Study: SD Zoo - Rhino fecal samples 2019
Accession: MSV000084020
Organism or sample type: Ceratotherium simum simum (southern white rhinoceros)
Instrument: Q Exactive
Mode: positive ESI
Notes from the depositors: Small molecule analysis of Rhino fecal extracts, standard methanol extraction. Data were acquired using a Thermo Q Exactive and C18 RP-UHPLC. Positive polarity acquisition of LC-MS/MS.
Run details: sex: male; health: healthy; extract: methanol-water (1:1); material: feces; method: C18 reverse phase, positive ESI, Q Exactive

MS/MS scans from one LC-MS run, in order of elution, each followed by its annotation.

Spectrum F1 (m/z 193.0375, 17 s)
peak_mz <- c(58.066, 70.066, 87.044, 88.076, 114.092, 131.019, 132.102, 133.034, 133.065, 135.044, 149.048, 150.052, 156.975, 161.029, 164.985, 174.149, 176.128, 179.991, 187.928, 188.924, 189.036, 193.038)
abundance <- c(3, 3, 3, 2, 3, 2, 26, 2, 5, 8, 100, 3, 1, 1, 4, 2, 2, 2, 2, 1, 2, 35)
label <- c(NA, NA, NA, NA, NA, NA, NA, NA, NA, NA, "C6H10KN2+", NA, NA, NA, NA, NA, NA, NA, NA, NA, NA, "precursor")
-> C7H10KN2O2+; most likely C7H10N2O2 as [M+K]+. No structure assigned. This ion alone may not settle the call.

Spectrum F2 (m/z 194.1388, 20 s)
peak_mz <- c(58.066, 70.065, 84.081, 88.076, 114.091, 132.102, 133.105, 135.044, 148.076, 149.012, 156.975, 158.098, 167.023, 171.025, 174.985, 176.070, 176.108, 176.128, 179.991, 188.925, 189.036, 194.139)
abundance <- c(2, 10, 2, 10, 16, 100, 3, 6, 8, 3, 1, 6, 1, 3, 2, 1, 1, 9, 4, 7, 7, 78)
label <- c(NA, "C4H8N+", NA, "C4H10NO+", "C6H12NO+", "C6H14NO2+", NA, NA, NA, NA, NA, NA, NA, NA, NA, NA, NA, "C8H18NO3+", NA, NA, NA, "precursor")
-> C8H20NO4+; most likely C8H19NO4 as [M+H]+. No structure assigned.
Candidates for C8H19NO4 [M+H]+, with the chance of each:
2-[2-(2-hydroxyethoxy)ethyl-(2-hydroxyethyl)amino]ethanol, OCCOCCN(CCO)CCO: 35%
not listed: 65%

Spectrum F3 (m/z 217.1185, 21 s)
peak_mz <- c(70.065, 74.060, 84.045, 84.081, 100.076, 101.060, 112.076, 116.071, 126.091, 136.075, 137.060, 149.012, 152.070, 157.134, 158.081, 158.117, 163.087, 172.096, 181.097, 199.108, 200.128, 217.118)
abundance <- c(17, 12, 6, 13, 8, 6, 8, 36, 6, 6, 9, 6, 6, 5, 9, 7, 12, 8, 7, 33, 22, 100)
label <- c("C4H8N+", "C3H8NO+", "C4H6NO+", "C5H10N+", "C5H10NO+", "C5H9O2+", "C6H10NO+", "C5H10NO2+", "C7H12NO+", "C8H10NO+", "C8H9O2+", NA, "C8H10NO2+", NA, "C7H12NO3+", "C8H16NO2+", "C9H11N2O+", "C8H14NO3+", "C9H13N2O2+", "C9H15N2O3+", NA, "precursor")
-> C9H17N2O4+; most likely C9H16N2O4 as [M+H]+. No structure assigned. Likely class: Carboxylic acids and derivatives.

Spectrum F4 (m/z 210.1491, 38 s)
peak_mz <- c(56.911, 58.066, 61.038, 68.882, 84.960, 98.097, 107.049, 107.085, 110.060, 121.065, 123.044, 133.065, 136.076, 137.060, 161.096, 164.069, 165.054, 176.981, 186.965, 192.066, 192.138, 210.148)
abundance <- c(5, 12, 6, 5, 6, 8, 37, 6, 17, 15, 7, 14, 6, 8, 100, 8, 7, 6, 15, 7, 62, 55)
label <- c(NA, "C3H8N+", NA, NA, NA, "C6H12N+", "C7H7O+", "C8H11+", "C6H8NO+", "C8H9O+", "C7H7O2+", "C9H9O+", "C8H10NO+", "C8H9O2+", "C11H13O+", NA, NA, NA, NA, NA, "C12H18NO+", "precursor")
-> C12H20NO2+; most likely C12H19NO2 as [M+H]+. No structure assigned.

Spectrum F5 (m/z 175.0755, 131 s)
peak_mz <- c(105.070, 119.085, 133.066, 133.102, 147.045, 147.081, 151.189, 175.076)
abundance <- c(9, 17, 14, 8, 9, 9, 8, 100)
label <- c("C8H9+", "C9H11+", "C9H9O+", NA, "C9H7O2+", "C10H11O+", NA, "precursor")
-> Composition C11H11O2+; not identified further.

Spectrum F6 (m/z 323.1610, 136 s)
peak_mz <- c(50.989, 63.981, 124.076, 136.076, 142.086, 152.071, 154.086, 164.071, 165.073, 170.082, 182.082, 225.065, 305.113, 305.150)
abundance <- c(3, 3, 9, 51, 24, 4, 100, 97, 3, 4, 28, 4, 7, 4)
label <- c(NA, NA, "C7H10NO+", "C8H10NO+", "C7H12NO2+", "C8H10NO2+", "C8H12NO2+", "C9H10NO2+", NA, "C8H12NO3+", "C9H12NO3+", NA, NA, "C16H21N2O4+")
-> Composition C16H23N2O5+; not identified further.

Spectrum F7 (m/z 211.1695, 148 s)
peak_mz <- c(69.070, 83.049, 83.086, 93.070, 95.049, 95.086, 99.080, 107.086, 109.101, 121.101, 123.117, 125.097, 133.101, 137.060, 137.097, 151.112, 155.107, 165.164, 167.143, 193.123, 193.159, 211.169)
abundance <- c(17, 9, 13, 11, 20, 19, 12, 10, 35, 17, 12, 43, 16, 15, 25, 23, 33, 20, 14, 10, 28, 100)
label <- c("C5H9+", "C5H7O+", "C6H11+", "C7H9+", "C6H7O+", "C7H11+", "C6H11O+", "C8H11+", "C8H13+", "C9H13+", "C9H15+", "C8H13O+", "C10H13+", NA, "C9H13O+", "C10H15O+", "C9H15O2+", "C12H21+", "C11H19O+", NA, "C13H21O+", "precursor")
-> Composition C13H23O2+; not identified further.

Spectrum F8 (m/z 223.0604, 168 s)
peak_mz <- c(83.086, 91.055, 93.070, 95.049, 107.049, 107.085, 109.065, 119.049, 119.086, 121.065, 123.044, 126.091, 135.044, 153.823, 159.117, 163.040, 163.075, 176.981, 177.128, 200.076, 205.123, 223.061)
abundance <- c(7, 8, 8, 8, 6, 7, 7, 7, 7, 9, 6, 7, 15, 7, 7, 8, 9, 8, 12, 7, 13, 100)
label <- c(NA, "C7H7+", "C7H9+", "C6H7O+", "C7H7O+", "C8H11+", "C7H9O+", "C8H7O+", NA, "C8H9O+", "C7H7O2+", NA, "C8H7O2+", NA, NA, "C9H7O3+", NA, NA, NA, NA, NA, "precursor")
-> Composition C11H11O5+; not identified further.
